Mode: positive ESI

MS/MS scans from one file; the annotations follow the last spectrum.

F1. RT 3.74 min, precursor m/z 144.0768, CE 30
144.076	283 "C5H10N3O2+ (precursor)"
121.966	51
116.972	50
101.071	1000 "C4H9N2O+ (HNCO lost)"
84.045	57 "C4H6NO+ (CH4N2O lost)"
83.061	402 "C4H7N2+ (CH3NO2 lost)"
56.050	35
F2. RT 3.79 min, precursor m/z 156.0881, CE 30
156.088	249 "C5H10N5O+ (precursor)"
139.061	164 "C5H7N4O+ (NH3 lost)"
114.066	1000 "C4H8N3O+ (CH2N2 lost)"
F3. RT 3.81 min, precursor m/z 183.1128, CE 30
183.113	190 "C9H15N2O2+ (precursor)"
166.086	469 "C9H12NO2+ (NH3 lost)"
165.102	129 "C9H13N2O+ (H2O lost)"
155.975	90
148.076	160 "C9H10NO+ (H2O + NH3 lost)"
147.092	85 "C9H11N2+ (2 H2O lost)"
136.076	1000 "C8H10NO+ (CH5NO lost)"
127.016	86
113.964	71
108.045	135 "C6H6NO+ (C3H9NO lost)"
98.985	212
98.060	136 "C5H8NO+ (C4H7NO lost)"
70.066	198 "C4H8N+ (C5H7NO2 lost)"
68.050	95 "C4H6N+ (C5H9NO2 lost)"
F4. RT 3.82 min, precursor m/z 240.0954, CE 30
240.095	1000 "C8H15N3NaO4+ (precursor)"
223.069	667 "C8H12N2NaO4+ (NH3 lost)"
209.206	22
198.085	46 "C6H13N3NaO3+ (C2H2O lost)"
197.089	69 "C7H14N2NaO3+ (HNCO lost)"
179.079	21
153.063	27 "C5H10N2NaO2+ (C3H5NO2 lost)"
152.079	189 "C5H11N3NaO+ (C3H4O3 lost)"
138.053	25
137.068	37 "C5H10N2NaO+ (C3H5NO3 lost)"
109.074	26
89.060	22
68.960	21
F5. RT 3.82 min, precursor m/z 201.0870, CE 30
159.076	582 "C6H11N2O3+ (C2H2O lost)"
116.071	47
115.087	173 "C5H11N2O+ (C3H2O3 lost)"
114.055	675 "C5H8NO2+ (C3H5NO2 lost)"
113.071	797 "C5H9N2O+ (C3H4O3 lost)"
70.066	1000 "C4H8N+ (C4H5NO4 lost)"
60.045	34 "C2H6NO+ (C6H7NO3 lost)"
F6. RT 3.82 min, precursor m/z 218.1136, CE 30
201.087	350 "C8H13N2O4+ (NH3 lost)"
183.076	129 "C8H11N2O3+ (H2O + NH3 lost)"
159.076	1000 "C6H11N2O3+ (C2H5NO lost)"
157.097	58 "C7H13N2O2+ (CH3NO2 lost)"
155.081	84 "C7H11N2O2+ (CH5NO2 lost)"
115.087	268 "C5H11N2O+ (C3H5NO3 lost)"
114.055	726 "C5H8NO2+ (C3H8N2O2 lost)"
113.071	393 "C5H9N2O+ (C3H7NO3 lost)"
70.066	625 "C4H8N+ (C4H8N2O4 lost)"
60.045	61 "C2H6NO+ (C6H10N2O3 lost)"
F7. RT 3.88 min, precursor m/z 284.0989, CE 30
284.099	217 "C10H14N5O5+ (precursor)"
266.088	126 "C10H12N5O4+ (H2O lost)"
136.062	1000
71.013	67 "C3H3O2+"
F8. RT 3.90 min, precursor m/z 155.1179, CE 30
155.118	172 "C8H15N2O+ (precursor)"
138.091	1000 "C8H12NO+ (NH3 lost)"
137.107	143 "C8H13N2+ (H2O lost)"
110.097	37
109.076	85 "C6H9N2+ (C2H6O lost)"
98.985	83
96.045	512 "C5H6NO+ (C3H9N lost)"
86.061	197 "C4H8NO+ (C4H7N lost)"
72.081	179 "C4H10N+ (C4H5NO lost)"
70.066	133 "C4H8N+ (C4H7NO lost)"
68.050	34
67.055	43 "C5H7+ (C3H8N2O lost)"
F9. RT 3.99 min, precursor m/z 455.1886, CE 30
228.098	134 "C9H14N3O4+"
112.051	1000 "C4H6N3O+"
F10. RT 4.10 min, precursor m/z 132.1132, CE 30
132.113	1000 "C5H14N3O+ (precursor)"
114.091	40
90.904	37
90.092	409 "C4H12NO+ (CH2N2 lost)"
88.022	78
86.097	512
73.065	707 "C4H9O+ (CH5N3 lost)"
72.081	86 "C4H10N+ (CH4N2O lost)"
69.070	50
60.081	36
60.056	468
59.074	786
58.066	941 "C3H8N+ (C2H6N2O lost)"
55.055	334 "C4H7+ (CH7N3O lost)"
F11. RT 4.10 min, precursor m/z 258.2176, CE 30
258.217	1000 "C13H28N3O2+ (precursor)"
241.191	332
224.164	142
223.180	149 "C13H23N2O+ (H2O + NH3 lost)"
170.117	188 "C9H16NO2+ (C4H12N2 lost)"
169.133	63 "C9H17N2O+ (C4H11NO lost)"
153.090	22
152.107	39
126.066	82 "C5H8N3O+ (C8H20O lost)"
124.112	26 "C8H14N+ (C5H14N2O2 lost)"
107.086	23 "C8H11+ (C5H17N3O2 lost)"
89.108	23 "C4H13N2+ (C9H15NO2 lost)"
72.081	552 "C4H10N+ (C9H18N2O2 lost)"
58.066	25 "C3H8N+"
F12. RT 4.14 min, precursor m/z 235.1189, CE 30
235.119	664 "C11H15N4O2+ (precursor)"
207.124	37
166.061	33
162.102	43 "C9H12N3+ (C2H3NO2 lost)"
118.086	1000 "C5H12NO2+ (C6H3N3 lost)"
110.072	179 "C5H8N3+ (C6H7NO2 lost)"
70.066	76 "C4H8N+ (C7H7N3O2 lost)"

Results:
F1 (144.0768): The ion is C5H10N3O2+. (p = 1.00)
F2 (156.0881): Likely formula C5H9N5O ([M+H]+, ion C5H10N5O+).
F3 (183.1128): The ion is C9H15N2O2+.
F4 (240.0954): Best structure, with high confidence: Acetylcitrulline, CC(=O)NC(CCCNC(N)=O)C(=O)O (C8H15N3O4, [M+Na]+). Class: Carboxylic acids and derivatives. (p = 0.93).
Possible structures for C8H15N3O4 [M+Na]+ (probability): Acetylcitrulline, CC(=O)NC(CCCNC(N)=O)C(=O)O, p=93%; other, p=7%
F5 (201.0870): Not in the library, but it fragments like Acetylcitrulline (CC(=O)NC(CCCNC(N)=O)C(=O)O) offset by -17.0265 = -H3N. (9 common, 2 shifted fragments) Ion formula C8H13N2O4+. The scaffold is a hypothesis. Co-elutes with F6, which gives this ion as a fragment: possibly formed in the source.
F6 (218.1136): C8H15N3O4, seen as [M+H]+. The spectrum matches Acetylcitrulline, CC(=O)NC(CCCNC(N)=O)C(=O)O (MSI level 2). (Organic acids and derivatives / Carboxylic acids and derivatives)
F7 (284.0989): The ion is C10H14N5O5+. Class: Purine nucleosides. (p = 0.99)
F8 (155.1179): The ion is C8H15N2O+.
F9 (455.1886): The ion is C18H27N6O8+. Class: Pyrimidine nucleosides. (p = 0.97).
Possible structures for C9H13N3O4 [2M+H]+ (probability): Deoxycytidine, N=c1ccn(C2CC(O)C(CO)O2)c(O)n1, p=30%; CC1OC(n2ccc(N)nc2=O)C(O)C1O, p=3%; other, p=67%
F10 (132.1132): The ion is C5H14N3O+.
F11 (258.2176): Likely formula C13H27N3O2 ([M+H]+, ion C13H28N3O2+).
F12 (235.1189): The ion is C11H15N4O2+. Class: Carboxylic acids and derivatives.
